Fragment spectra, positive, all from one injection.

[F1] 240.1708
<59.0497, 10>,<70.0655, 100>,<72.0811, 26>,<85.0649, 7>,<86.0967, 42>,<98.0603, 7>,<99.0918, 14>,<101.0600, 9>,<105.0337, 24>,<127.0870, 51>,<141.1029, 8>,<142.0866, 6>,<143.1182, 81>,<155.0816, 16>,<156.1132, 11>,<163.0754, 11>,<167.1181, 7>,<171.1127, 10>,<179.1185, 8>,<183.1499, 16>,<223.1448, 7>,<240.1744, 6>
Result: Composition C12H22N3O2+; not identified further. Class: Carboxylic acids and derivatives. tR 2.5 min.
Annotated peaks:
  223.1448: C12H19N2O2+ (loss of NH3)
  183.1499: C10H19N2O+ (loss of C2H3NO)
  179.1185: C10H15N2O+ (loss of C2H7NO)
  171.1127: C8H15N2O2+ (loss of C4H7N)
  167.1181: C9H15N2O+ (loss of C3H7NO)
  156.1132: C7H14N3O+ (loss of C5H8O)
  155.0816: C7H11N2O2+ (loss of C5H11N)
  143.1182: C7H15N2O+ (loss of C5H7NO)
  142.0866: C7H12NO2+ (loss of C5H10N2)
  141.1029: C7H13N2O+ (loss of C5H9NO)
  127.0870: C6H11N2O+
  105.0337: C7H5O+
  101.0600: C5H9O2+
  99.0918: C5H11N2+
  98.0603: C5H8NO+
  86.0967: C5H12N+
  85.0649: C5H9O+
  72.0811: C4H10N+
  70.0655: C4H8N+
  59.0497: C3H7O+

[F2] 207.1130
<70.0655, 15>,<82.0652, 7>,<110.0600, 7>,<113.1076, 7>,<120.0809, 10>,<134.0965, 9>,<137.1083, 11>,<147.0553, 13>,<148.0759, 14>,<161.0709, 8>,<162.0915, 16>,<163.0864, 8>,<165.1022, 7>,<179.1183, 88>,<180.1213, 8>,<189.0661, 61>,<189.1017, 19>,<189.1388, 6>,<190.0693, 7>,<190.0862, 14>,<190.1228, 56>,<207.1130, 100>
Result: Composition C11H15N2O2+; not identified further. tR 2.3 min.
Annotated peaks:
  207.1130: C11H15N2O2+ (precursor)
  190.0862: C11H12NO2+ (loss of NH3)
  189.1017: C11H13N2O+ (loss of H2O)
  179.1183: C10H15N2O+ (loss of CO)
  165.1022: C9H13N2O+ (loss of C2H2O)
  163.0864: C9H11N2O+ (loss of C2H4O)
  162.0915: C10H12NO+ (loss of CH3NO)
  161.0709: C9H9N2O+ (loss of C2H6O)
  148.0759: C9H10NO+ (loss of C2H5NO)
  147.0553: C8H7N2O+ (loss of C3H8O)
  137.1083: C8H13N2+ (loss of C3H2O2)
  134.0965: C9H12N+ (loss of C2H3NO2)
  120.0809: C8H10N+ (loss of C3H5NO2)
  110.0600: C6H8NO+ (loss of C5H7NO)
  82.0652: C5H8N+
  70.0655: C4H8N+

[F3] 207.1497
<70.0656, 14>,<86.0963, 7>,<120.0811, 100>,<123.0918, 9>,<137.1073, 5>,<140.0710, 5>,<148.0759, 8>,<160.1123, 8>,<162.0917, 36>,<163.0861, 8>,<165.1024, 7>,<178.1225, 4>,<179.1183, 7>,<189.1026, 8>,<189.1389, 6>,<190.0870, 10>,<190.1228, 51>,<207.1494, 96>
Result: Composition C12H19N2O+; not identified further. tR 2.2 min.
Annotated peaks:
  207.1494: C12H19N2O+ (precursor)
  190.1228: C12H16NO+ (loss of NH3)
  189.1389: C12H17N2+ (loss of H2O)
  179.1183: C10H15N2O+ (loss of C2H4)
  178.1225: C11H16NO+ (loss of CH3N)
  165.1024: C9H13N2O+ (loss of C3H6)
  163.0861: C9H11N2O+ (loss of C3H8)
  162.0917: C10H12NO+ (loss of C2H7N)
  160.1123: C11H14N+ (loss of CH5NO)
  148.0759: C9H10NO+ (loss of C3H9N)
  137.1073: C8H13N2+ (loss of C4H6O)
  123.0918: C7H11N2+ (loss of C5H8O)
  120.0811: C8H10N+ (loss of C4H9NO)
  86.0963: C5H12N+
  70.0656: C4H8N+

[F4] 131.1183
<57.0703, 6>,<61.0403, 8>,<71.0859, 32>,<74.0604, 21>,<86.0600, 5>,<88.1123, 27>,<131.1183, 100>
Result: Likely formula C6H14N2O ([M+H]+, ion C6H15N2O+). Class: Organic carbonic acids and derivatives. tR 2.3 min.
Ranked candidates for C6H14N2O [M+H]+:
  0.21 pentylurea, CCCCCNC(N)=O
  0.04 3-methylbutylurea, CC(C)CCNC(N)=O
  0.75 something else
Annotated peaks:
  131.1183: C6H15N2O+ (precursor)
  88.1123: C5H14N+ (loss of HNCO)
  86.0600: C4H8NO+ (loss of C2H7N)
  74.0604: C3H8NO+ (loss of C3H7N)
  71.0859: C5H11+ (loss of CH4N2O)
  57.0703: C4H9+ (loss of C2H6N2O)

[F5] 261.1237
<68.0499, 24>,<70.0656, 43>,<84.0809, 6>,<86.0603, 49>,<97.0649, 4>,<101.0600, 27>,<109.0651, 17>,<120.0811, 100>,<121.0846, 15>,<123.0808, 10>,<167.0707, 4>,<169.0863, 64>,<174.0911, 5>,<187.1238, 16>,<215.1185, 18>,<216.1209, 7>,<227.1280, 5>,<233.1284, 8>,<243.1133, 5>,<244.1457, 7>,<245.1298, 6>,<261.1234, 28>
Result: Composition C14H17N2O3+; not identified further. Class: Carboxylic acids and derivatives. tR 2.2 min.
Annotated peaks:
  261.1234: C14H17N2O3+ (precursor)
  243.1133: C14H15N2O2+ (loss of H2O)
  233.1284: C13H17N2O2+ (loss of CO)
  215.1185: C13H15N2O+ (loss of CH2O2)
  187.1238: C12H15N2+ (loss of C2H2O3)
  174.0911: C11H12NO+ (loss of C3H5NO2)
  169.0863: C9H13O3+ (loss of C5H4N2)
  167.0707: C9H11O3+ (loss of C5H6N2)
  123.0808: C8H11O+
  120.0811: C8H10N+
  109.0651: C7H9O+
  101.0600: C5H9O2+
  97.0649: C6H9O+
  86.0603: C4H8NO+
  84.0809: C5H10N+
  70.0656: C4H8N+
  68.0499: C4H6N+

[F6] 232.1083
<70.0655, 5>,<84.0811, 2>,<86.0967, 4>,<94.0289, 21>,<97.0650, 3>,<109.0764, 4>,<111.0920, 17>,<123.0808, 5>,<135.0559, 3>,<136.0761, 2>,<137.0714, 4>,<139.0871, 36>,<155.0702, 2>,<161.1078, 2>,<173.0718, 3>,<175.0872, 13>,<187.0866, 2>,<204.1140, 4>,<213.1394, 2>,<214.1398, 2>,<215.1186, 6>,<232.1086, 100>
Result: Likely formula C12H13N3O2 ([M+H]+, ion C12H14N3O2+). tR 2.5 min.
Annotated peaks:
  232.1086: C12H14N3O2+ (precursor)
  204.1140: C11H14N3O+ (loss of CO)
  187.0866: C11H11N2O+ (loss of CH3NO)
  175.0872: C10H11N2O+ (loss of C2H3NO)
  173.0718: C10H9N2O+ (loss of C2H5NO)
  161.1078: C10H13N2+ (loss of C2HNO2)
  139.0871: C7H11N2O+ (loss of C5H3NO)
  137.0714: C7H9N2O+ (loss of C5H5NO)
  136.0761: C8H10NO+ (loss of C4H4N2O)
  135.0559: C7H7N2O+ (loss of C5H7NO)
  123.0808: C8H11O+
  111.0920: C6H11N2+
  109.0764: C6H9N2+
  97.0650: C6H9O+
  94.0289: C5H4NO+
  84.0811: C5H10N+
  70.0655: C4H8N+

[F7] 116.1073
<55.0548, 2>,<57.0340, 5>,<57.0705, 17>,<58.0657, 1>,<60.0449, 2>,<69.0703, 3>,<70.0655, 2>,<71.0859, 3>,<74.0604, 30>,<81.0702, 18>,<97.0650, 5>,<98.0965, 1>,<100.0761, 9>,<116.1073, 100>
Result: Composition C6H14NO+; not identified further. tR 2.2 min.
Annotated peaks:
  116.1073: C6H14NO+ (precursor)
  100.0761: C5H10NO+ (loss of CH4)
  98.0965: C6H12N+ (loss of H2O)
  81.0702: C6H9+ (loss of H2O + NH3)
  74.0604: C3H8NO+ (loss of C3H6)
  71.0859: C5H11+ (loss of CH3NO)
  70.0655: C4H8N+ (loss of C2H6O)
  69.0703: C5H9+ (loss of CH5NO)
  60.0449: C2H6NO+ (loss of C4H8)
  58.0657: C3H8N+ (loss of C3H6O)
  57.0705: C4H9+ (loss of C2H5NO)
  57.0340: C3H5O+ (loss of C3H9N)
  55.0548: C4H7+ (loss of C2H7NO)

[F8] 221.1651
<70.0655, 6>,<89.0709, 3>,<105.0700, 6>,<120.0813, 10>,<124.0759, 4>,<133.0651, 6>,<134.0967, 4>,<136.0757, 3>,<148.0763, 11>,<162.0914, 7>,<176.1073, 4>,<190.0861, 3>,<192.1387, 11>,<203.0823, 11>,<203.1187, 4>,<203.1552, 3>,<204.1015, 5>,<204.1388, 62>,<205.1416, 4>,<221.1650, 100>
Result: Likely formula C13H20N2O ([M+H]+, ion C13H21N2O+). tR 2.6 min.
Annotated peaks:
  221.1650: C13H21N2O+ (precursor)
  204.1388: C13H18NO+ (loss of NH3)
  203.1552: C13H19N2+ (loss of H2O)
  192.1387: C12H18NO+ (loss of CH3N)
  176.1073: C11H14NO+ (loss of C2H7N)
  162.0914: C10H12NO+ (loss of C3H9N)
  148.0763: C9H10NO+ (loss of C4H11N)
  136.0757: C8H10NO+ (loss of C5H11N)
  134.0967: C9H12N+ (loss of C4H9NO)
  133.0651: C9H9O+ (loss of C4H12N2)
  124.0759: C7H10NO+ (loss of C6H11N)
  120.0813: C8H10N+
  105.0700: C8H9+
  89.0709: C3H9N2O+
  70.0655: C4H8N+

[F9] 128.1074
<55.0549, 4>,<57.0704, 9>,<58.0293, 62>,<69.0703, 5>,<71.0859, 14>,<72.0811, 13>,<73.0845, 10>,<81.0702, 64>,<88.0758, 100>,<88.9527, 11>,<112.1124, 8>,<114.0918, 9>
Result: Composition C7H14NO+; not identified further. tR 2.6 min.
Annotated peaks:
  114.0918: C6H12NO+ (loss of CH2)
  88.0758: C4H10NO+ (loss of C3H4)
  81.0702: C6H9+ (loss of CH5NO)
  72.0811: C4H10N+ (loss of C3H4O)
  71.0859: C5H11+ (loss of C2H3NO)
  69.0703: C5H9+ (loss of C2H5NO)
  58.0293: C2H4NO+ (loss of C5H10)
  57.0704: C4H9+ (loss of C3H5NO)
  55.0549: C4H7+ (loss of C3H7NO)

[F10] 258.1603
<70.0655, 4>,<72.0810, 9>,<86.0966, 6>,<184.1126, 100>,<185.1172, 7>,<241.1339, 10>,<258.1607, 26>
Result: Best ion formula, uncertain: C15H20N3O+. tR 2.5 min.
Annotated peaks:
  258.1607: C15H20N3O+ (precursor)
  241.1339: C15H17N2O+ (loss of NH3)
  184.1126: C13H14N+ (loss of C2H6N2O)
  86.0966: C5H12N+
  72.0810: C4H10N+
  70.0655: C4H8N+

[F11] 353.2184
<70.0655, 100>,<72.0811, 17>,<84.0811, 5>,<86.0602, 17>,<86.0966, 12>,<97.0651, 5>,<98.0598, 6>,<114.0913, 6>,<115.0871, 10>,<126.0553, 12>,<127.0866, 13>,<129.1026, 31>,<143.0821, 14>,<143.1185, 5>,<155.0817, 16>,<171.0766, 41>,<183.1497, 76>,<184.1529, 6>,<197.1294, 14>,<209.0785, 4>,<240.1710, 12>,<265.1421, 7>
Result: Likely formula C17H28N4O4 ([M+H]+, ion C17H29N4O4+). Class: Carboxylic acids and derivatives. tR 2.5 min.
Annotated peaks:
  240.1710: C12H22N3O2+
  197.1294: C10H17N2O2+
  183.1497: C10H19N2O+
  171.0766: C7H11N2O3+
  155.0817: C7H11N2O2+
  143.1185: C7H15N2O+
  143.0821: C6H11N2O2+
  129.1026: C6H13N2O+
  127.0866: C6H11N2O+
  126.0553: C6H8NO2+
  115.0871: C5H11N2O+
  114.0913: C6H12NO+
  98.0598: C5H8NO+
  97.0651: C6H9O+
  86.0966: C5H12N+
  86.0602: C4H8NO+
  84.0811: C5H10N+
  72.0811: C4H10N+
  70.0655: C4H8N+

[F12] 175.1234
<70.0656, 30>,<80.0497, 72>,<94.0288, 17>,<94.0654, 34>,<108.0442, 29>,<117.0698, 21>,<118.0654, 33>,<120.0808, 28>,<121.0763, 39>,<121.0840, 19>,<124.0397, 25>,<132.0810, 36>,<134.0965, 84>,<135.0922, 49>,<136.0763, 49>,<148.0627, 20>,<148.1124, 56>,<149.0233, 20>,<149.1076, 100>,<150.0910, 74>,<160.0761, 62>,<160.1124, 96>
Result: Composition C11H15N2+; not identified further. tR 2.5 min.
Annotated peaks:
  149.1076: C9H13N2+ (loss of C2H2)
  148.1124: C10H14N+ (loss of HCN)
  135.0922: C8H11N2+ (loss of C3H4)
  134.0965: C9H12N+ (loss of C2H3N)
  132.0810: C9H10N+ (loss of C2H5N)
  121.0763: C7H9N2+ (loss of C4H6)
  120.0808: C8H10N+ (loss of C3H5N)
  118.0654: C8H8N+ (loss of C3H7N)
  117.0698: C9H9+ (loss of C2H6N2)
  94.0654: C6H8N+ (loss of C5H7N)
  80.0497: C5H6N+ (loss of C6H9N)
  70.0656: C4H8N+

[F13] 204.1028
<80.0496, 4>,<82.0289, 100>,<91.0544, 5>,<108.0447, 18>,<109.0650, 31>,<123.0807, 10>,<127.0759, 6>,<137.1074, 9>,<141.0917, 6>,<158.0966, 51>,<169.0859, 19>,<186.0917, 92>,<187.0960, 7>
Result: Composition C12H14NO2+; not identified further. tR 2.6 min.
Annotated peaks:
  186.0917: C12H12NO+ (loss of H2O)
  158.0966: C11H12N+ (loss of CH2O2)
  127.0759: C7H11O2+ (loss of C5H3N)
  123.0807: C8H11O+ (loss of C4H3NO)
  109.0650: C7H9O+ (loss of C5H5NO)
  108.0447: C6H6NO+ (loss of C6H8O)
  91.0544: C7H7+
  82.0289: C4H4NO+
  80.0496: C5H6N+

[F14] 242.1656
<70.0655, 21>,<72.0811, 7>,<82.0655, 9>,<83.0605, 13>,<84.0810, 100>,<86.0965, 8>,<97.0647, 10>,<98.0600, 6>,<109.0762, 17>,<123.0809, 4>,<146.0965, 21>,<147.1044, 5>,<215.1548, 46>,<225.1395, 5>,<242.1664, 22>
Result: Best ion formula, uncertain: C15H20N3+. tR 2.5 min.
Annotated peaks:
  242.1664: C15H20N3+ (precursor)
  225.1395: C15H17N2+ (loss of NH3)
  215.1548: C14H19N2+ (loss of HCN)
  146.0965: C10H12N+ (loss of C5H8N2)
  109.0762: C6H9N2+
  86.0965: C5H12N+
  84.0810: C5H10N+
  83.0605: C4H7N2+
  82.0655: C5H8N+
  72.0811: C4H10N+
  70.0655: C4H8N+

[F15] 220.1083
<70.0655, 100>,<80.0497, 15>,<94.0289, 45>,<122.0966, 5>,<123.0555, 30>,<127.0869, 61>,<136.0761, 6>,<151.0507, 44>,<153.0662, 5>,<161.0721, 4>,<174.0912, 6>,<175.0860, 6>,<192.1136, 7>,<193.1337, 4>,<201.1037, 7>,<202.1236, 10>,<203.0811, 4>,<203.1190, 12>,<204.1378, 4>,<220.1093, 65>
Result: Likely formula C11H13N3O2 ([M+H]+, ion C11H14N3O2+). Class: Carboxylic acids and derivatives. tR 2.3 min.
Ranked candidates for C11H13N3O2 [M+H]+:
  0.13 O=C(c1ccc[nH]1)N1CC(=O)N(C2CC2)C1 (in silico)
  0.87 something else
Annotated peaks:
  220.1093: C11H14N3O2+ (precursor)
  203.0811: C11H11N2O2+ (loss of NH3)
  192.1136: C10H14N3O+ (loss of CO)
  175.0860: C10H11N2O+ (loss of CH3NO)
  161.0721: C9H9N2O+ (loss of C2H5NO)
  153.0662: C7H9N2O2+ (loss of C4H5N)
  151.0507: C7H7N2O2+ (loss of C4H7N)
  136.0761: C8H10NO+ (loss of C3H4N2O)
  127.0869: C6H11N2O+ (loss of C5H3NO)
  123.0555: C6H7N2O+ (loss of C5H7NO)
  122.0966: C8H12N+ (loss of C3H2N2O2)
  94.0289: C5H4NO+
  80.0497: C5H6N+
  70.0655: C4H8N+

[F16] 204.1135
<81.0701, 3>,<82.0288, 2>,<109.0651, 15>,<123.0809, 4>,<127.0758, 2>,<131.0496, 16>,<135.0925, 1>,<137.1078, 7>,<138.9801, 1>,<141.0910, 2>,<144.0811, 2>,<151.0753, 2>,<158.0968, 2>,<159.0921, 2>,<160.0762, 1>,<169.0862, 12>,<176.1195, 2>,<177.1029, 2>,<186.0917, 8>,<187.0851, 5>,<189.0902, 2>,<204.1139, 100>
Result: Composition C11H14N3O+; not identified further. tR 2.6 min.
Annotated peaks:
  204.1139: C11H14N3O+ (precursor)
  189.0902: C10H11N3O+•
  177.1029: C10H13N2O+ (loss of HCN)
  176.1195: C10H14N3+ (loss of CO)
  160.0762: C10H10NO+ (loss of CH4N2)
  159.0921: C10H11N2+ (loss of CH3NO)
  144.0811: C10H10N+ (loss of CH4N2O)
  137.1078: C8H13N2+ (loss of C3HNO)
  135.0925: C8H11N2+ (loss of C3H3NO)
  131.0496: C9H7O+ (loss of C2H7N3)
  123.0809: C8H11O+ (loss of C3H3N3)
  109.0651: C7H9O+ (loss of C4H5N3)
  82.0288: C4H4NO+
  81.0701: C6H9+

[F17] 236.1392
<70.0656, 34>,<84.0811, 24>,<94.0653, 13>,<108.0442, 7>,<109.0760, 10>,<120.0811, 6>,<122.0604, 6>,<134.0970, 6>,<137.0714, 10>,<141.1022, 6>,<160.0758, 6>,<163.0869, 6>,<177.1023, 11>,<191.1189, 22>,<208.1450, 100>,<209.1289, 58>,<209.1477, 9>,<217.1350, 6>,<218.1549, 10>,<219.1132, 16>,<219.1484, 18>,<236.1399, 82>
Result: Composition C12H18N3O2+; not identified further. tR 2.5 min.
Annotated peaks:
  236.1399: C12H18N3O2+ (precursor)
  219.1132: C12H15N2O2+ (loss of NH3)
  209.1289: C11H17N2O2+ (loss of HCN)
  208.1450: C11H18N3O+ (loss of CO)
  191.1189: C11H15N2O+ (loss of CH3NO)
  177.1023: C10H13N2O+ (loss of C2H5NO)
  163.0869: C9H11N2O+ (loss of C3H7NO)
  160.0758: C10H10NO+ (loss of C2H8N2O)
  141.1022: C7H13N2O+ (loss of C5H5NO)
  137.0714: C7H9N2O+ (loss of C5H9NO)
  134.0970: C9H12N+
  122.0604: C7H8NO+
  120.0811: C8H10N+
  109.0760: C6H9N2+
  108.0442: C6H6NO+
  94.0653: C6H8N+
  84.0811: C5H10N+
  70.0656: C4H8N+

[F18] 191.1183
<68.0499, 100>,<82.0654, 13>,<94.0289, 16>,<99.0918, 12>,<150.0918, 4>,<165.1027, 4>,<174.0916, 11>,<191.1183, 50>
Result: Composition C11H15N2O+; not identified further. tR 2.5 min.
Annotated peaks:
  191.1183: C11H15N2O+ (precursor)
  174.0916: C11H12NO+ (loss of NH3)
  165.1027: C9H13N2O+ (loss of C2H2)
  150.0918: C9H12NO+ (loss of C2H3N)
  99.0918: C5H11N2+ (loss of C6H4O)
  94.0289: C5H4NO+ (loss of C6H11N)
  82.0654: C5H8N+
  68.0499: C4H6N+

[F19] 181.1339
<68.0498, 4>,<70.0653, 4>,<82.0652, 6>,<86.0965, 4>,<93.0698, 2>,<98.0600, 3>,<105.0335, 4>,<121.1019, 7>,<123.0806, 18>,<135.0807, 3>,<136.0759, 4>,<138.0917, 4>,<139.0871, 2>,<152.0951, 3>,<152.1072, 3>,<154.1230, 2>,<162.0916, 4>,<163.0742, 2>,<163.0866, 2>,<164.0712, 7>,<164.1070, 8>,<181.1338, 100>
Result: Composition C10H17N2O+; not identified further. tR 2.5 min.
Annotated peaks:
  181.1338: C10H17N2O+ (precursor)
  164.1070: C10H14NO+ (loss of NH3)
  154.1230: C9H16NO+ (loss of HCN)
  152.1072: C9H14NO+ (loss of CH3N)
  152.0951: C8H12N2O+•
  139.0871: C7H11N2O+ (loss of C3H6)
  138.0917: C8H12NO+ (loss of C2H5N)
  136.0759: C8H10NO+ (loss of C2H7N)
  135.0807: C9H11O+ (loss of CH6N2)
  123.0806: C8H11O+ (loss of C2H6N2)
  121.1019: C9H13+ (loss of CH4N2O)
  98.0600: C5H8NO+ (loss of C5H9N)
  93.0698: C7H9+ (loss of C3H8N2O)
  86.0965: C5H12N+ (loss of C5H5NO)
  82.0652: C5H8N+ (loss of C5H9NO)
  70.0653: C4H8N+
  68.0498: C4H6N+

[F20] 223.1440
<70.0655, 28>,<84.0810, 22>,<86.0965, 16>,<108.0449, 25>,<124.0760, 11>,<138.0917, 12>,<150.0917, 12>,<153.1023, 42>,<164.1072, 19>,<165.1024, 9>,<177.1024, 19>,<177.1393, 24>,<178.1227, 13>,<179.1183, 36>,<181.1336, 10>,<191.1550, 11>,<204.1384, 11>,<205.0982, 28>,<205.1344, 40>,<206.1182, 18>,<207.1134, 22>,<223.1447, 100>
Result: Composition C12H19N2O2+; not identified further. tR 2.5 min.
Annotated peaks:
  223.1447: C12H19N2O2+ (precursor)
  207.1134: C11H15N2O2+ (loss of CH4)
  206.1182: C12H16NO2+ (loss of NH3)
  205.1344: C12H17N2O+ (loss of H2O)
  181.1336: C10H17N2O+ (loss of C2H2O)
  179.1183: C10H15N2O+ (loss of C2H4O)
  178.1227: C11H16NO+ (loss of CH3NO)
  177.1393: C11H17N2+ (loss of CH2O2)
  177.1024: C10H13N2O+ (loss of C2H6O)
  165.1024: C9H13N2O+ (loss of C3H6O)
  164.1072: C10H14NO+ (loss of C2H5NO)
  153.1023: C8H13N2O+ (loss of C4H6O)
  150.0917: C9H12NO+ (loss of C3H7NO)
  138.0917: C8H12NO+ (loss of C4H7NO)
  124.0760: C7H10NO+ (loss of C5H9NO)
  108.0449: C6H6NO+
  86.0965: C5H12N+
  84.0810: C5H10N+
  70.0655: C4H8N+

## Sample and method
Species: Homo sapiens
Acquired on: Q Exactive
Treatment: hydrogen peroxide bleaching
Method: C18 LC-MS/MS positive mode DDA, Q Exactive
Material: tooth crown (enamel and dentin)
Title: phase 3 300 human teeth samples
Keywords: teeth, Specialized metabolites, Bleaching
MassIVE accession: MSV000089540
